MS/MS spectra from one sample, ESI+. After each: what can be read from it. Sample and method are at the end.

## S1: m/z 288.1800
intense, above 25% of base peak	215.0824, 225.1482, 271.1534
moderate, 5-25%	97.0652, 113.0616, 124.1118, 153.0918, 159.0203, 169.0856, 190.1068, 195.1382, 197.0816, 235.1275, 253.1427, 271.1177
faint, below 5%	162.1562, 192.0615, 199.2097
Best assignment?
The ion is C14H26NO5+. Confidence 0.98. Elutes at 181 s.
Assigned peaks: 271.1534 = C14H23O5+ (NH3 lost); 253.1427 = C14H21O4+ (H2O + NH3 lost); 225.1482 = C13H21O3+ (CH5NO2 lost); 195.1382 = C12H19O2+ (C2H7NO3 lost); 190.1068 = C8H16NO4+ (C6H10O lost); 169.0856 = C9H13O3+; 153.0918 = C9H13O2+; 124.1118 = C8H14N+; 97.0652 = C6H9O+

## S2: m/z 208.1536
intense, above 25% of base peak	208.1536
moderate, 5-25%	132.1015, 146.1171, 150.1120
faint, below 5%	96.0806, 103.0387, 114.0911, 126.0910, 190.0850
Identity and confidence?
The ion is C9H22NO4+. Confidence 1.00. Elutes at 208 s.
Assigned peaks: 208.1536 = C9H22NO4+ precursor; 150.1120 = C6H16NO3+ (C3H6O lost); 146.1171 = C7H16NO2+ (C2H6O2 lost); 132.1015 = C6H14NO2+ (C3H8O2 lost); 126.0910 = C7H12NO+ (C2H10O3 lost); 114.0911 = C6H12NO+ (C3H10O3 lost); 103.0387 = C4H7O3+; 96.0806 = C6H10N+
Candidates for C9H22NO4 [M]+, with the chance of each: tris(2-hydroxyethyl)-(2-hydroxypropyl)azanium, CC(O)C[N+](CCO)(CCO)CCO (0.19); tris(2-hydroxyethyl)-(3-hydroxypropyl)azanium, OCCC[N+](CCO)(CCO)CCO (0.09); something else (0.72)

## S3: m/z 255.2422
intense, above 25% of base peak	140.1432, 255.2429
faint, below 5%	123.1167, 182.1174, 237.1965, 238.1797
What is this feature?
The ion is C15H31N2O+. Confidence 0.99. Elutes at 224 s.
Assigned peaks: 255.2429 = C15H31N2O+ precursor; 140.1432 = C9H18N+; 123.1167 = C9H15+

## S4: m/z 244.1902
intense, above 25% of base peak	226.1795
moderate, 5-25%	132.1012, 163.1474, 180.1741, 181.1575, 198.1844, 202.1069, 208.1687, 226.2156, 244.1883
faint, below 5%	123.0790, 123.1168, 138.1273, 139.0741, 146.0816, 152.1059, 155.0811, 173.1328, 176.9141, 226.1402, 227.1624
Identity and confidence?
Likely formula C13H25NO3 ([M+H]+, ion C13H26NO3+). Confidence 0.95. Elutes at 238 s.
Assigned peaks: 244.1883 = C13H26NO3+ precursor; 227.1624 = C13H23O3+ (NH3 lost); 226.1795 = C13H24NO2+ (H2O lost); 208.1687 = C13H22NO+ (2 H2O lost); 198.1844 = C12H24NO+ (CH2O2 lost); 181.1575 = C12H21O+ (CH5NO2 lost); 180.1741 = C12H22N+ (CH2O2 + H2O lost); 163.1474 = C12H19+ (CH7NO3 lost); 132.1012 = C6H14NO2+
Candidates for C13H25NO3 [M+H]+, with the chance of each: 13-amino-13-oxotridecanoic acid, NC(=O)CCCCCCCCCCCC(=O)O (in silico) (0.08); N-Undecanoylglycine, CCCCCCCCCCC(=O)NCC(=O)O (0.05); NCCCC(=O)CCCCCCCCC(=O)O (in silico) (0.04); something else (0.83)

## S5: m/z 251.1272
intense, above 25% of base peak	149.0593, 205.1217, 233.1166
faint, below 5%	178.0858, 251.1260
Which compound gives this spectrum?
Likely formula C14H18O4 ([M+H]+, ion C14H19O4+). Class: Organooxygen compounds. Confidence 0.99. Elutes at 242 s.
Assigned peaks: 251.1260 = C14H19O4+ precursor; 233.1166 = C14H17O3+ (H2O lost); 205.1217 = C13H17O2+ (CH2O2 lost); 149.0593 = C9H9O2+
Candidates for C14H18O4 [M+H]+, with the chance of each: 5-(4-ethoxyphenyl)-3-methyl-5-oxopentanoic acid, CCOc1ccc(C(=O)CC(C)CC(=O)O)cc1 (0.22); 6-(4-ethoxyphenyl)-6-oxohexanoic acid, CCOc1ccc(C(=O)CCCCC(=O)O)cc1 (0.17); something else (0.61)

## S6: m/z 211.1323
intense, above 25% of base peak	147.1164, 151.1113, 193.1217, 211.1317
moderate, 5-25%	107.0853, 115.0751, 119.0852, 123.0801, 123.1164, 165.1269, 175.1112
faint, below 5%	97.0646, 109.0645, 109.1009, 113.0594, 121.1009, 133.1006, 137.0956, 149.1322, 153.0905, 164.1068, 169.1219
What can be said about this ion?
Likely formula C12H18O3 ([M+H]+, ion C12H19O3+). Confidence 0.85. Elutes at 265 s.
Assigned peaks: 211.1317 = C12H19O3+ precursor; 193.1217 = C12H17O2+ (H2O lost); 175.1112 = C12H15O+ (2 H2O lost); 165.1269 = C11H17O+ (CH2O2 lost); 151.1113 = C10H15O+ (C2H4O2 lost); 147.1164 = C11H15+ (CH2O2 + H2O lost); 137.0956 = C9H13O+ (C3H6O2 lost); 123.1164 = C9H15+ (C3H4O3 lost); 123.0801 = C8H11O+ (C4H8O2 lost); 119.0852 = C9H11+ (C3H8O3 lost); 115.0751 = C6H11O2+ (C6H8O lost); 109.1009 = C8H13+; 107.0853 = C8H11+

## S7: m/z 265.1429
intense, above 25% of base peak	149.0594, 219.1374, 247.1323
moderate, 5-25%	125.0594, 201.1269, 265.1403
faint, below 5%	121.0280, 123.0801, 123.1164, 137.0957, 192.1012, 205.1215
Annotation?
The ion is C15H21O4+. Confidence 1.00. Elutes at 267 s.
Assigned peaks: 265.1403 = C15H21O4+ precursor; 247.1323 = C15H19O3+ (H2O lost); 219.1374 = C14H19O2+ (CH2O2 lost); 201.1269 = C14H17O+ (CH2O2 + H2O lost); 149.0594 = C9H9O2+; 125.0594 = C7H9O2+

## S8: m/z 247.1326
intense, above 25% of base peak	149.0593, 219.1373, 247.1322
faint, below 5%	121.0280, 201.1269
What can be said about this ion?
The ion is C15H19O3+. Confidence 1.00. Elutes at 269 s.
Assigned peaks: 247.1322 = C15H19O3+ precursor; 219.1373 = C14H19O2+ (CO lost); 149.0593 = C9H9O2+ (C6H10O lost)
Candidates for C15H20O4 [M+H-H2O]+, with the chance of each: 5-(4-ethoxyphenyl)-3,3-dimethyl-5-oxopentanoic acid, CCOc1ccc(C(=O)CC(C)(C)CC(=O)O)cc1 (0.48); something else (0.52)

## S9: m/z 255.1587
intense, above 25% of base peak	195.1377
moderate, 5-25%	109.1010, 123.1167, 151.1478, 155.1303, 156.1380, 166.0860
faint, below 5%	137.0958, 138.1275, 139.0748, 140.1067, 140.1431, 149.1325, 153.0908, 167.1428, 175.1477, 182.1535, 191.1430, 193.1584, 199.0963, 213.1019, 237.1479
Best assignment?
Likely formula C14H22O4 ([M+H]+, ion C14H23O4+). Confidence 0.88. Elutes at 286 s.
Assigned peaks: 237.1479 = C14H21O3+ (H2O lost); 199.0963 = C10H15O4+ (C4H8 lost); 195.1377 = C12H19O2+ (C2H4O2 lost); 193.1584 = C13H21O+ (CH2O3 lost); 151.1478 = C11H19+; 149.1325 = C11H17+; 139.0748 = C8H11O2+; 137.0958 = C9H13O+; 123.1167 = C9H15+; 109.1010 = C8H13+

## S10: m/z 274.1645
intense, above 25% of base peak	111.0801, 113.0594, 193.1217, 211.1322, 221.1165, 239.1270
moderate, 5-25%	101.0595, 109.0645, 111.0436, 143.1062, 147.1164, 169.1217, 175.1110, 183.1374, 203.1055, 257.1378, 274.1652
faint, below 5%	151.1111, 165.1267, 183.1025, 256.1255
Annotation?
The ion is C13H24NO5+. Confidence 1.00. Elutes at 287 s.
Assigned peaks: 274.1652 = C13H24NO5+ precursor; 257.1378 = C13H21O5+ (NH3 lost); 239.1270 = C13H19O4+ (H2O + NH3 lost); 221.1165 = C13H17O3+ (2 H2O + NH3 lost); 211.1322 = C12H19O3+ (CH5NO2 lost); 203.1055 = C13H15O2+ (H9NO3 lost); 193.1217 = C12H17O2+ (CH7NO3 lost); 183.1374 = C11H19O2+ (C2H5NO3 lost); 175.1110 = C12H15O+ (CH9NO4 lost); 169.1217 = C10H17O2+; 151.1111 = C10H15O+; 147.1164 = C11H15+; 143.1062 = C8H15O2+; 113.0594 = C6H9O2+; 111.0801 = C7H11O+; 111.0436 = C6H7O2+; 109.0645 = C7H9O+; 101.0595 = C5H9O2+

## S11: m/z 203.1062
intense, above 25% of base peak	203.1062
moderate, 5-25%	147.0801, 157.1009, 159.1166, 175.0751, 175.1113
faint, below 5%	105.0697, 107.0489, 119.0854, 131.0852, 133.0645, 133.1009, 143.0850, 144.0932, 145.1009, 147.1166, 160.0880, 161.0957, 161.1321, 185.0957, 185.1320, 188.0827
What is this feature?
The ion is C13H15O2+. Confidence 0.99. Elutes at 287 s.
Assigned peaks: 203.1062 = C13H15O2+ precursor; 185.0957 = C13H13O+ (H2O lost); 175.1113 = C12H15O+ (CO lost); 175.0751 = C11H11O2+ (C2H4 lost); 161.0957 = C11H13O+ (C2H2O lost); 159.1166 = C12H15+ (CO2 lost); 157.1009 = C12H13+ (CH2O2 lost); 147.1166 = C11H15+ (C2O2 lost); 147.0801 = C10H11O+ (C3H4O lost); 145.1009 = C11H13+ (C2H2O2 lost); 143.0850 = C11H11+ (C2H4O2 lost); 133.1009 = C10H13+ (C3H2O2 lost); 133.0645 = C9H9O+ (C4H6O lost); 131.0852 = C10H11+ (C3H4O2 lost); 119.0854 = C9H11+ (C4H4O2 lost); 107.0489 = C7H7O+ (C6H8O lost); 105.0697 = C8H9+ (C5H6O2 lost)

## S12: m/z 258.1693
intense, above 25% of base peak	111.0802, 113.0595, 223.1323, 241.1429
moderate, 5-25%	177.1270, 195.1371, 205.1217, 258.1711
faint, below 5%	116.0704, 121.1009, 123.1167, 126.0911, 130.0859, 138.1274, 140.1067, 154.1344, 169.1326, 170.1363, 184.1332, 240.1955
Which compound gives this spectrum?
The ion is C13H24NO4+. Class: Lactones. Confidence 1.00. Elutes at 305 s.
Assigned peaks: 258.1711 = C13H24NO4+ precursor; 241.1429 = C13H21O4+ (NH3 lost); 223.1323 = C13H19O3+ (H2O + NH3 lost); 205.1217 = C13H17O2+ (2 H2O + NH3 lost); 195.1371 = C12H19O2+ (CH5NO2 lost); 184.1332 = C10H18NO2+ (C3H6O2 lost); 177.1270 = C12H17O+ (CH7NO3 lost); 113.0595 = C6H9O2+; 111.0802 = C7H11O+

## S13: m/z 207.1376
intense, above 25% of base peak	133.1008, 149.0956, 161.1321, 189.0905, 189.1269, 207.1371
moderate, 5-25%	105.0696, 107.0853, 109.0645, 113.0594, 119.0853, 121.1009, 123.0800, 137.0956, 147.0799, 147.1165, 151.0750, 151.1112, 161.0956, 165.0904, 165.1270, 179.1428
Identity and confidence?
The ion is C13H19O2+. Confidence 0.92. Elutes at 318 s.
Assigned peaks: 207.1371 = C13H19O2+ precursor; 189.1269 = C13H17O+ (H2O lost); 179.1428 = C12H19O+ (CO lost); 165.1270 = C11H17O+ (C2H2O lost); 165.0904 = C10H13O2+ (C3H6 lost); 161.1321 = C12H17+ (CH2O2 lost); 161.0956 = C11H13O+ (C2H6O lost); 151.1112 = C10H15O+ (C3H4O lost); 151.0750 = C9H11O2+ (C4H8 lost); 149.0956 = C10H13O+ (C3H6O lost); 147.1165 = C11H15+ (C2H4O2 lost); 147.0799 = C10H11O+ (C3H8O lost); 137.0956 = C9H13O+ (C4H6O lost); 133.1008 = C10H13+ (C3H6O2 lost); 123.0800 = C8H11O+ (C5H8O lost); 121.1009 = C9H13+ (C4H6O2 lost); 119.0853 = C9H11+ (C4H8O2 lost); 113.0594 = C6H9O2+ (C7H10 lost); 109.0645 = C7H9O+ (C6H10O lost); 107.0853 = C8H11+; 105.0696 = C8H9+

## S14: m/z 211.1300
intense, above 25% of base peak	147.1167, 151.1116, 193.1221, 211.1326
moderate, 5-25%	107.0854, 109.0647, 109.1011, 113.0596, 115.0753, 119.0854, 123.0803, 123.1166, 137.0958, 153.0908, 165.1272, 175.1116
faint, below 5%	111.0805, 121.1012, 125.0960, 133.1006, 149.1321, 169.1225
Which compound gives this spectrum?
The ion is C12H19O3+. Confidence 0.92. Elutes at 326 s.
Assigned peaks: 211.1326 = C12H19O3+ precursor; 193.1221 = C12H17O2+ (H2O lost); 175.1116 = C12H15O+ (2 H2O lost); 169.1225 = C10H17O2+ (C2H2O lost); 165.1272 = C11H17O+ (CH2O2 lost); 153.0908 = C9H13O2+ (C3H6O lost); 151.1116 = C10H15O+ (C2H4O2 lost); 149.1321 = C11H17+ (CH2O3 lost); 147.1167 = C11H15+ (CH2O2 + H2O lost); 137.0958 = C9H13O+ (C3H6O2 lost); 133.1006 = C10H13+ (C2H6O3 lost); 125.0960 = C8H13O+ (C4H6O2 lost); 123.1166 = C9H15+ (C3H4O3 lost); 123.0803 = C8H11O+ (C4H8O2 lost); 119.0854 = C9H11+ (C3H8O3 lost); 115.0753 = C6H11O2+ (C6H8O lost); 113.0596 = C6H9O2+ (C6H10O lost); 111.0805 = C7H11O+; 109.1011 = C8H13+; 109.0647 = C7H9O+; 107.0854 = C8H11+

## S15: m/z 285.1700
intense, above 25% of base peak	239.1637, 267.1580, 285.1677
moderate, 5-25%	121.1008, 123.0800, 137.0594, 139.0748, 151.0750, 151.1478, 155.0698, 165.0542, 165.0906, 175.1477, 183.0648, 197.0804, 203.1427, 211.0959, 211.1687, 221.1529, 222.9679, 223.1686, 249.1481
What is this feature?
Best ion formula, uncertain: C15H25O5+. This ion alone may not settle the call. Confidence 0.84. Elutes at 331 s.
Assigned peaks: 285.1677 = C15H25O5+ precursor; 267.1580 = C15H23O4+ (H2O lost); 249.1481 = C15H21O3+ (2 H2O lost); 239.1637 = C14H23O3+ (CH2O2 lost); 223.1686 = C14H23O2+ (CH2O3 lost); 221.1529 = C14H21O2+ (CH2O2 + H2O lost); 211.1687 = C13H23O2+ (C2H2O3 lost); 211.0959 = C11H15O4+ (C4H10O lost); 203.1427 = C14H19O+ (CH6O4 lost); 197.0804 = C10H13O4+ (C5H12O lost); 183.0648 = C9H11O4+; 175.1477 = C13H19+; 165.0906 = C10H13O2+; 155.0698 = C8H11O3+; 151.1478 = C11H19+; 151.0750 = C9H11O2+; 139.0748 = C8H11O2+; 137.0594 = C8H9O2+; 123.0800 = C8H11O+; 121.1008 = C9H13+

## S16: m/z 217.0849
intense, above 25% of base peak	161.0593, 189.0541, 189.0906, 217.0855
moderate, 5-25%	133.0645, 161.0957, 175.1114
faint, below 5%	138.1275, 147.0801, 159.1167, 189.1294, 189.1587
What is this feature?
The ion is C13H13O3+. Confidence 1.00. Elutes at 341 s.
Assigned peaks: 217.0855 = C13H13O3+ precursor; 189.0906 = C12H13O2+ (CO lost); 189.0541 = C11H9O3+ (C2H4 lost); 161.0957 = C11H13O+ (C2O2 lost); 161.0593 = C10H9O2+ (C3H4O lost); 133.0645 = C9H9O+ (C4H4O2 lost)

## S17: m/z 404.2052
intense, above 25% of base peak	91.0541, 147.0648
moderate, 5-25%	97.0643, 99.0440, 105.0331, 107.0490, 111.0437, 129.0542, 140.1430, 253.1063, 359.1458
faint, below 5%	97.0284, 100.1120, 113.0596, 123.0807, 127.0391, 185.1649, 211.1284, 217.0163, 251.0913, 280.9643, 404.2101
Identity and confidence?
The ion is C22H30NO6+. Confidence 0.94. Elutes at 360 s.
Assigned peaks: 404.2101 = C22H30NO6+ precursor; 359.1458 = C20H23O6+ (C2H7N lost); 253.1063 = C13H17O5+; 251.0913 = C13H15O5+; 147.0648 = C6H11O4+; 129.0542 = C6H9O3+; 127.0391 = C6H7O3+; 111.0437 = C6H7O2+; 107.0490 = C7H7O+; 105.0331 = C7H5O+; 99.0440 = C5H7O2+; 97.0643 = C6H9O+; 91.0541 = C7H7+

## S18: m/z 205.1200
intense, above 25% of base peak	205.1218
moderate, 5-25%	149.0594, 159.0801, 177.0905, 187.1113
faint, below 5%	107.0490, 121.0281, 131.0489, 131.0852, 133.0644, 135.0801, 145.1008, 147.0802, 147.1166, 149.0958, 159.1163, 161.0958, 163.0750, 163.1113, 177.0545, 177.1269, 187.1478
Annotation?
The ion is C13H17O2+. Confidence 0.92. Elutes at 364 s.
Assigned peaks: 205.1218 = C13H17O2+ precursor; 187.1113 = C13H15O+ (H2O lost); 177.1269 = C12H17O+ (CO lost); 177.0905 = C11H13O2+ (C2H4 lost); 163.1113 = C11H15O+ (C2H2O lost); 163.0750 = C10H11O2+ (C3H6 lost); 161.0958 = C11H13O+ (C2H4O lost); 159.1163 = C12H15+ (CH2O2 lost); 159.0801 = C11H11O+ (C2H6O lost); 149.0958 = C10H13O+ (C3H4O lost); 149.0594 = C9H9O2+ (C4H8 lost); 147.1166 = C11H15+ (C2H2O2 lost); 147.0802 = C10H11O+ (C3H6O lost); 145.1008 = C11H13+ (C2H4O2 lost); 135.0801 = C9H11O+ (C4H6O lost); 133.0644 = C9H9O+ (C4H8O lost); 131.0852 = C10H11+ (C3H6O2 lost); 131.0489 = C9H7O+ (C4H10O lost); 121.0281 = C7H5O2+ (C6H12 lost); 107.0490 = C7H7O+ (C6H10O lost)

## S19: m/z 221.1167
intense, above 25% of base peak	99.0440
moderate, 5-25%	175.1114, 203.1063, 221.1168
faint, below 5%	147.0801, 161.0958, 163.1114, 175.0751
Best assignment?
The ion is C13H17O3+. Confidence 1.00. Elutes at 378 s.
Assigned peaks: 221.1168 = C13H17O3+ precursor; 203.1063 = C13H15O2+ (H2O lost); 175.1114 = C12H15O+ (CH2O2 lost); 99.0440 = C5H7O2+

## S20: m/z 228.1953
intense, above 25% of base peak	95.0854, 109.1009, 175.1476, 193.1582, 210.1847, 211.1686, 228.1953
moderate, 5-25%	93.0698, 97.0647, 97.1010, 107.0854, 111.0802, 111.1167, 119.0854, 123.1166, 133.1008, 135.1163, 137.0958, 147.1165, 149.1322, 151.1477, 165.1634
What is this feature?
The ion is C13H26NO2+. Class: Fatty Acyls. Confidence 1.00. Elutes at 385 s.
Assigned peaks: 228.1953 = C13H26NO2+ precursor; 211.1686 = C13H23O2+ (NH3 lost); 210.1847 = C13H24NO+ (H2O lost); 193.1582 = C13H21O+ (H2O + NH3 lost); 175.1476 = C13H19+ (2 H2O + NH3 lost); 165.1634 = C12H21+ (CH5NO2 lost); 151.1477 = C11H19+ (C2H7NO2 lost); 149.1322 = C11H17+ (C2H9NO2 lost); 147.1165 = C11H15+ (C2H11NO2 lost); 135.1163 = C10H15+ (C3H11NO2 lost); 133.1008 = C10H13+ (C3H13NO2 lost); 123.1166 = C9H15+; 119.0854 = C9H11+; 111.1167 = C8H15+; 111.0802 = C7H11O+; 109.1009 = C8H13+; 107.0854 = C8H11+; 97.1010 = C7H13+; 97.0647 = C6H9O+; 95.0854 = C7H11+; 93.0698 = C7H9+

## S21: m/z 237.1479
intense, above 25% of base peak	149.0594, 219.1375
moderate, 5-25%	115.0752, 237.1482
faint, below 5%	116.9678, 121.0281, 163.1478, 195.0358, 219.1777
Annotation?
The ion is C14H21O3+. Class: Organooxygen compounds. Confidence 1.00. Elutes at 399 s.
Assigned peaks: 237.1482 = C14H21O3+ precursor; 219.1375 = C14H19O2+ (H2O lost); 163.1478 = C12H19+ (C2H2O3 lost); 149.0594 = C9H9O2+ (C5H12O lost); 115.0752 = C6H11O2+

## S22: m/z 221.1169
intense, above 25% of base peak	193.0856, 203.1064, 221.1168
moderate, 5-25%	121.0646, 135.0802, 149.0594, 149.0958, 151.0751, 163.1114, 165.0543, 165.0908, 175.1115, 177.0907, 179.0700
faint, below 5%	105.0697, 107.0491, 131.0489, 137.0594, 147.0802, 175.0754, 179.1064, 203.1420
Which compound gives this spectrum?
The ion is C13H17O3+. Confidence 1.00. Elutes at 440 s.
Assigned peaks: 221.1168 = C13H17O3+ precursor; 203.1064 = C13H15O2+ (H2O lost); 193.0856 = C11H13O3+ (C2H4 lost); 179.1064 = C11H15O2+ (C2H2O lost); 179.0700 = C10H11O3+ (C3H6 lost); 177.0907 = C11H13O2+ (C2H4O lost); 175.1115 = C12H15O+ (CH2O2 lost); 175.0754 = C11H11O2+ (C2H6O lost); 165.0908 = C10H13O2+ (C3H4O lost); 165.0543 = C9H9O3+ (C4H8 lost); 163.1114 = C11H15O+ (C2H2O2 lost); 151.0751 = C9H11O2+ (C4H6O lost); 149.0958 = C10H13O+ (C3H4O2 lost); 149.0594 = C9H9O2+ (C4H8O lost); 147.0802 = C10H11O+ (C3H6O2 lost); 135.0802 = C9H11O+ (C4H6O2 lost); 121.0646 = C8H9O+; 107.0491 = C7H7O+

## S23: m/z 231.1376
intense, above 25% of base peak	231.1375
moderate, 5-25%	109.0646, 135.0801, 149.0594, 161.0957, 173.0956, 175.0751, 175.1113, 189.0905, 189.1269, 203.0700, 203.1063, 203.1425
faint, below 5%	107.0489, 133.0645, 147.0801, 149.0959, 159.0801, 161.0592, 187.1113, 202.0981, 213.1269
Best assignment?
The ion is C15H19O2+. Confidence 0.99. Elutes at 444 s.
Assigned peaks: 231.1375 = C15H19O2+ precursor; 213.1269 = C15H17O+ (H2O lost); 203.1425 = C14H19O+ (CO lost); 203.1063 = C13H15O2+ (C2H4 lost); 189.1269 = C13H17O+ (C2H2O lost); 189.0905 = C12H13O2+ (C3H6 lost); 187.1113 = C13H15O+ (C2H4O lost); 175.1113 = C12H15O+ (C3H4O lost); 175.0751 = C11H11O2+ (C4H8 lost); 173.0956 = C12H13O+ (C3H6O lost); 161.0957 = C11H13O+ (C4H6O lost); 161.0592 = C10H9O2+ (C5H10 lost); 159.0801 = C11H11O+ (C4H8O lost); 149.0959 = C10H13O+ (C5H6O lost); 149.0594 = C9H9O2+ (C6H10 lost); 147.0801 = C10H11O+ (C5H8O lost); 135.0801 = C9H11O+ (C6H8O lost); 133.0645 = C9H9O+ (C6H10O lost); 109.0646 = C7H9O+; 107.0489 = C7H7O+

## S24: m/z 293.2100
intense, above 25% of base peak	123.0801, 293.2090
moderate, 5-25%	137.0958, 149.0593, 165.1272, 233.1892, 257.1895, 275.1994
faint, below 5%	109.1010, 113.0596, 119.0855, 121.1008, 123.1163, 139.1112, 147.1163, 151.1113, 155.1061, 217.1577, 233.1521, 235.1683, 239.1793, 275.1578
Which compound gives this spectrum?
The ion is C18H29O3+. Confidence 0.99. Elutes at 456 s.
Assigned peaks: 293.2090 = C18H29O3+ precursor; 275.1994 = C18H27O2+ (H2O lost); 257.1895 = C18H25O+ (2 H2O lost); 239.1793 = C18H23+ (3 H2O lost); 235.1683 = C15H23O2+ (C3H6O lost); 233.1892 = C16H25O+ (C2H4O2 lost); 233.1521 = C15H21O2+ (C3H8O lost); 217.1577 = C15H21O+ (C3H8O2 lost); 165.1272 = C11H17O+; 155.1061 = C9H15O2+; 151.1113 = C10H15O+; 149.0593 = C9H9O2+; 147.1163 = C11H15+; 139.1112 = C9H15O+; 137.0958 = C9H13O+; 123.1163 = C9H15+; 123.0801 = C8H11O+; 121.1008 = C9H13+; 119.0855 = C9H11+; 113.0596 = C6H9O2+; 109.1010 = C8H13+

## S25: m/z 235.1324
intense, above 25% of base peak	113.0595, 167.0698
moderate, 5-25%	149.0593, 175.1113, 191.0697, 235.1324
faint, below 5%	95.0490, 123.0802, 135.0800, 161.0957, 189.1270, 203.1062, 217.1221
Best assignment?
The ion is C14H19O3+. Confidence 0.99. Elutes at 460 s.
Assigned peaks: 235.1324 = C14H19O3+ precursor; 191.0697 = C11H11O3+ (C3H8 lost); 175.1113 = C12H15O+ (C2H4O2 lost); 167.0698 = C9H11O3+ (C5H8 lost); 161.0957 = C11H13O+ (C3H6O2 lost); 149.0593 = C9H9O2+ (C5H10O lost); 113.0595 = C6H9O2+; 95.0490 = C6H7O+

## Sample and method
Source: Homo sapiens
Acquired on: LTQ Orbitrap Velos
Treatment: mock infection
Time: 0 h
Method: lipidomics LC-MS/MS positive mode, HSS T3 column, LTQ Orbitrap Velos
Material: primary human airway epithelial cells
Study: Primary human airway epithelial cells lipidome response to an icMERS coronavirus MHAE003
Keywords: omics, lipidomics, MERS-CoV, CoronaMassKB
